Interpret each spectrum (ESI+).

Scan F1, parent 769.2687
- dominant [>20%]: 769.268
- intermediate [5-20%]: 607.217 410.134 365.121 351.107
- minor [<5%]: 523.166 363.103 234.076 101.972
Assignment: C37H46NaO16+; most likely C37H46O16 as [M+Na]+. No structure assigned. (p = 0.95). Observed at 5.0 min.
Candidates for C37H46O16 [M+Na]+, with the chance of each: COc1cc(C2OCC3C(c4cc(OC)c(OC(CO)C(O)c5ccc(OC6OC(CO)C(O)C(O)C6O)c(OC)c5)c(OC)c4)OCC23)ccc1O (in silico) 14%; COc1cc(C2OC(c3cc(OC)c(OC(CO)C(O)c4ccc(OC5OC(CO)C(O)C(O)C5O)c(OC)c4)c(OC)c3)C3COCC23)ccc1O 4%; other 82%

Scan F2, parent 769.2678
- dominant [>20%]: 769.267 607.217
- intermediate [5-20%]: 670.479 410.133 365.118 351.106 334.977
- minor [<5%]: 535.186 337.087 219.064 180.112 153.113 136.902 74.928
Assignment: C37H46NaO16+; most likely C37H46O16 as [M+Na]+. No structure assigned. (p = 0.93). Observed at 5.0 min.
Candidates for C37H46O16 [M+Na]+, with the chance of each: COc1cc(C2OCC3C(c4cc(OC)c(OC(CO)C(O)c5ccc(OC6OC(CO)C(O)C(O)C6O)c(OC)c5)c(OC)c4)OCC23)ccc1O (in silico) 14%; COc1cc(C2OC(c3cc(OC)c(OC(CO)C(O)c4ccc(OC5OC(CO)C(O)C(O)C5O)c(OC)c4)c(OC)c3)C3COCC23)ccc1O 4%; other 82%

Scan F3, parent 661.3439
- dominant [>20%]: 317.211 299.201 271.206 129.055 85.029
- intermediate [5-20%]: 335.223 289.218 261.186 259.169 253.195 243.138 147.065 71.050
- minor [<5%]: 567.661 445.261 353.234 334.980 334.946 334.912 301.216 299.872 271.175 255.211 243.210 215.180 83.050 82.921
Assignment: C32H53O14+; most likely C32H52O14 as [M+H]+. No structure assigned. (p = 0.97). Observed at 4.9 min.

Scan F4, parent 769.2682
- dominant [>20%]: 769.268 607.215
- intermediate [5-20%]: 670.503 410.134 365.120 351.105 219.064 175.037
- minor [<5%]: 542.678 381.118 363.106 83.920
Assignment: C37H46NaO16+; most likely C37H46O16 as [M+Na]+. No structure assigned. (p = 0.97). Observed at 5.0 min.
Candidates for C37H46O16 [M+Na]+, with the chance of each: COc1cc(C2OCC3C(c4cc(OC)c(OC(CO)C(O)c5ccc(OC6OC(CO)C(O)C(O)C6O)c(OC)c5)c(OC)c4)OCC23)ccc1O (in silico) 14%; COc1cc(C2OC(c3cc(OC)c(OC(CO)C(O)c4ccc(OC5OC(CO)C(O)C(O)C5O)c(OC)c4)c(OC)c3)C3COCC23)ccc1O 4%; other 82%

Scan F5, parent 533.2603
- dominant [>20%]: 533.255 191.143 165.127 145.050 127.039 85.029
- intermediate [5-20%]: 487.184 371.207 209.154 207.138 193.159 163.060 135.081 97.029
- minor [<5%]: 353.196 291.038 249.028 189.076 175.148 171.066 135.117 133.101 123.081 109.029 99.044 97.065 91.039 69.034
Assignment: Ion formula C25H41O12+; adduct and structure open. (p = 0.98). Observed at 5.4 min.

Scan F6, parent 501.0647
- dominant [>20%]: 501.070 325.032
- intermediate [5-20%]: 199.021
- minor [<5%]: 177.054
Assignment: Ion formula C21H18NaO13+; adduct and structure open. (p = 0.98). Observed at 4.9 min.

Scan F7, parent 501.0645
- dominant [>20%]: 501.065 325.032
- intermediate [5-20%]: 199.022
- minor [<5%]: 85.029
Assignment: Ion formula C21H18NaO13+; adduct and structure open. (p = 0.96). Observed at 4.9 min.
Candidates for C21H18O13 [M+Na]+, with the chance of each: O=C(O)C1OC(Oc2cc(O)cc3oc(-c4ccc(O)c(O)c4)c(O)c(=O)c23)C(O)C(O)C1O 14%; O=C(O)C1OC(Oc2c(O)cc(O)c3c(=O)c(O)c(-c4ccc(O)cc4)oc23)C(O)C(O)C1O 7%; other 79%

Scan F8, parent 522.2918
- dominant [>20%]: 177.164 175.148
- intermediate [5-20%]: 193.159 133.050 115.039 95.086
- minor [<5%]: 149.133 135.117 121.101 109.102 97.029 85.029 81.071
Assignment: C24H44NO11+; most likely C24H40O11 as [M+NH4]+. No structure assigned. (p = 0.98). Observed at 5.2 min.

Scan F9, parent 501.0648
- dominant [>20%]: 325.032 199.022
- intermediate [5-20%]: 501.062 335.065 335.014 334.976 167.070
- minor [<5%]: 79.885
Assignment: Ion formula C21H18NaO13+; adduct and structure open. (p = 0.99). Observed at 5.2 min.

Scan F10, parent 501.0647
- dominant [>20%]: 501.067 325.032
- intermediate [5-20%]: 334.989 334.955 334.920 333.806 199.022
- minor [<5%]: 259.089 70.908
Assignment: C21H18NaO13+; most likely C21H18O13 as [M+Na]+. No structure assigned. (p = 0.98). Observed at 5.1 min.
Candidates for C21H18O13 [M+Na]+, with the chance of each: Quercetin-3-O-glucuronide, O=C(O)C1OC(Oc2c(-c3ccc(O)c(O)c3)oc3cc(O)cc(O)c3c2=O)C(O)C(O)C1O 23%; O=C(O)C1OC(Oc2cc(O)cc3oc(-c4ccc(O)c(O)c4)c(O)c(=O)c23)C(O)C(O)C1O 4%; other 73%

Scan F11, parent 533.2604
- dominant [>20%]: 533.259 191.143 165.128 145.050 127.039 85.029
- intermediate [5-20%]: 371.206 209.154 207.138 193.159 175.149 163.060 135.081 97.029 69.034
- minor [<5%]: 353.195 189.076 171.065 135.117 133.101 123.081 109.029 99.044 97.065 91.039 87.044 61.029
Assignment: Ion formula C25H41O12+; adduct and structure open. (p = 0.98). Observed at 5.3 min.

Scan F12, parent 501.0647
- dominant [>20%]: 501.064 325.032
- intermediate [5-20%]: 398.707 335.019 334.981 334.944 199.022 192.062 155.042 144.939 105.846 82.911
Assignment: Ion formula C21H18NaO13+; adduct and structure open. (p = 0.93). Observed at 5.1 min.
Candidates for C21H18O13 [M+Na]+, with the chance of each: O=C(O)C1OC(Oc2c(O)cc(O)c3c(=O)c(O)c(-c4ccc(O)cc4)oc23)C(O)C(O)C1O 20%; O=C(O)C1OC(OOc2c(-c3ccc(O)cc3)oc3cc(O)cc(O)c3c2=O)C(O)C(O)C1O 4%; other 76%

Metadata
Species: Anemone
MS platform: Orbitrap Fusion
Run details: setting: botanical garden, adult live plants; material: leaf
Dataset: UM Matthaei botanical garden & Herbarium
